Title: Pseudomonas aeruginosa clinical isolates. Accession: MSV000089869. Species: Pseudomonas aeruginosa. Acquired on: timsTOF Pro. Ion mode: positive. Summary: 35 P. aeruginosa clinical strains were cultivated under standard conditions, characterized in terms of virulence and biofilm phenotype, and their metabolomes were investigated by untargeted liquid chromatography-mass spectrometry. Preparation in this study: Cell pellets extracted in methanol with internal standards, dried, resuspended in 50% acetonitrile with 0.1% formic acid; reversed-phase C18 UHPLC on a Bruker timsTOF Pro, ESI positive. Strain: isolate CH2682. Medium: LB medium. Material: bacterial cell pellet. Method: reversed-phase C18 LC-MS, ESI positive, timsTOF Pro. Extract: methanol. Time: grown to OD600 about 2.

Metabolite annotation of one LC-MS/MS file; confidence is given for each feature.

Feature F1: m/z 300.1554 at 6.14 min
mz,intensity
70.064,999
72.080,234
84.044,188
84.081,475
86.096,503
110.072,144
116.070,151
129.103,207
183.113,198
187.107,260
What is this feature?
The ion is C13H22N3O5+. May be an in-source fragment. (p = 0.94).
Peak formulas, by exact mass: 70.064 C4H8N+; 72.080 C4H10N+; 84.044 C4H6NO+; 84.081 C5H10N+; 86.096 C5H12N+; 110.072 C5H8N3+ loss of C8H14O5; 116.070 C5H10NO2+ loss of C8H12N2O3; 129.103 C6H13N2O+ loss of C7H9NO4; 183.113 C9H15N2O2+ loss of C4H7NO3; 187.107 C8H15N2O3+ loss of C5H7NO2

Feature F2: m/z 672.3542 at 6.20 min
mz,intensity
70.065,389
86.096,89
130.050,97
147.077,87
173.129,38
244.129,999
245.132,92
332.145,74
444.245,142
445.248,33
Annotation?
Likely formula C29H49N7O11 ([M+H]+, ion C29H50N7O11+). (p = 0.90).
Peak formulas, by exact mass: 70.065 C4H8N+; 86.096 C5H12N+; 130.050 C5H8NO3+; 147.077 C5H11N2O3+; 244.129 C10H18N3O4+; 332.145 C13H22N3O7+

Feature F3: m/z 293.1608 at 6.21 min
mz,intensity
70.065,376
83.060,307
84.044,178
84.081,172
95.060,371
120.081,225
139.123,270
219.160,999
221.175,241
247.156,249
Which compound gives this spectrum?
Level 4: C14H20N4O3 | [M+H]+.
Peak formulas, by exact mass: 70.065 C4H8N+; 83.060 C4H7N2+; 84.044 C4H6NO+; 84.081 C5H10N+; 95.060 C5H7N2+ loss of C9H14N2O3; 120.081 C8H10N+ loss of C6H11N3O3; 139.123 C8H15N2+ loss of C6H6N2O3; 219.160 C12H19N4+ loss of C2H2O3; 221.175 C12H21N4+ loss of C2O3; 247.156 C13H19N4O+ loss of CH2O2

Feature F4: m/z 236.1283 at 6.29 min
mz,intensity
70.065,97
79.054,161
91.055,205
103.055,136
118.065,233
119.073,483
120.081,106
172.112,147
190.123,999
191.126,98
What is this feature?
Likely formula C13H17NO3 ([M+H]+, ion C13H18NO3+). Class: Carboxylic acids and derivatives. (p = 0.95).
Peak formulas, by exact mass: 70.065 C4H8N+ loss of C9H10O3; 79.054 C6H7+ loss of C7H11NO3; 91.055 C7H7+ loss of C6H11NO3; 103.055 C8H7+ loss of C5H11NO3; 118.065 C8H8N+ loss of C5H10O3; 119.073 C8H9N+•; 120.081 C8H10N+ loss of C5H8O3; 172.112 C12H14N+ loss of CH2O2 + H2O; 190.123 C12H16NO+ loss of CH2O2
Structure candidates for C13H17NO3 [M+H]+, most likely first: CC(=O)C(C)NC(Cc1ccccc1)C(=O)O (in silico) (0.19); not listed (0.81)

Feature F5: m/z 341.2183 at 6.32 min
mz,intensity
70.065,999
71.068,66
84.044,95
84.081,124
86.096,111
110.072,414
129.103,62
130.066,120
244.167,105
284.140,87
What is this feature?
Likely formula C16H28N4O4 ([M+H]+, ion C16H29N4O4+). (p = 0.96).
Peak formulas, by exact mass: 70.065 C4H8N+; 84.044 C4H6NO+; 84.081 C5H10N+; 86.096 C5H12N+; 110.072 C5H8N3+; 129.103 C6H13N2O+

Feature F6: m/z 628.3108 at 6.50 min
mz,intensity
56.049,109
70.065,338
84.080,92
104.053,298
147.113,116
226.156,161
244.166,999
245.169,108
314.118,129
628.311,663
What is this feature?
The ion is C27H46N7O8S+. (p = 0.91).
Peak formulas, by exact mass: 56.049 C3H6N+; 70.065 C4H8N+; 84.080 C5H10N+; 104.053 C4H10NS+; 147.113 C6H15N2O2+; 226.156 C11H20N3O2+; 244.166 C11H22N3O3+; 628.311 precursor

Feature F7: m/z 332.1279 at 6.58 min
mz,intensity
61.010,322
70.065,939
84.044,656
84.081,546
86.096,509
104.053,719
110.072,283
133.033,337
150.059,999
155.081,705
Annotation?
Likely formula C13H21N3O5S ([M+H]+, ion C13H22N3O5S+). (p = 0.94).
Peak formulas, by exact mass: 61.010 C2H5S+; 70.065 C4H8N+; 84.044 C4H6NO+; 84.081 C5H10N+; 86.096 C5H12N+; 104.053 C4H10NS+; 110.072 C5H8N3+; 133.033 C5H9O2S+ loss of C8H13N3O3; 150.059 C5H12NO2S+ loss of C8H10N2O3; 155.081 C7H11N2O2+ loss of C6H11NO3S
Structure candidates, most likely first: CSCCC(NC(=O)C(C)NC(=O)C1CCC(=O)N1)C(=O)O as [M+H]+ (in silico) (0.19); Glu-Ala-Met, CSCCC(NC(=O)C(C)NC(=O)C(N)CCC(=O)O)C(=O)O as [M+H-H2O]+ (0.07); not listed (0.74)

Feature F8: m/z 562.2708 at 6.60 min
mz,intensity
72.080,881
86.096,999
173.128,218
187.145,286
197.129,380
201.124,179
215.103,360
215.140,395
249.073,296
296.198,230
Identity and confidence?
Likely formula C23H39N5O11 ([M+H]+, ion C23H40N5O11+). Class: Carboxylic acids and derivatives. (p = 0.98).
Peak formulas, by exact mass: 72.080 C4H10N+; 86.096 C5H12N+; 173.128 C8H17N2O2+; 187.145 C9H19N2O2+; 197.129 C10H17N2O2+; 201.124 C9H17N2O3+; 215.103 C9H15N2O4+; 215.140 C10H19N2O3+; 249.073 C8H13N2O7+; 296.198 C15H26N3O3+
Structure candidates for C23H39N5O11 [M+H]+, most likely first: CCC(C)C(N)C(=O)NC(C(=O)NC(C(=O)NC(CC(=O)O)C(=O)NC(CC(=O)O)C(=O)O)C(C)C)C(C)O (in silico) (0.17); not listed (0.83)
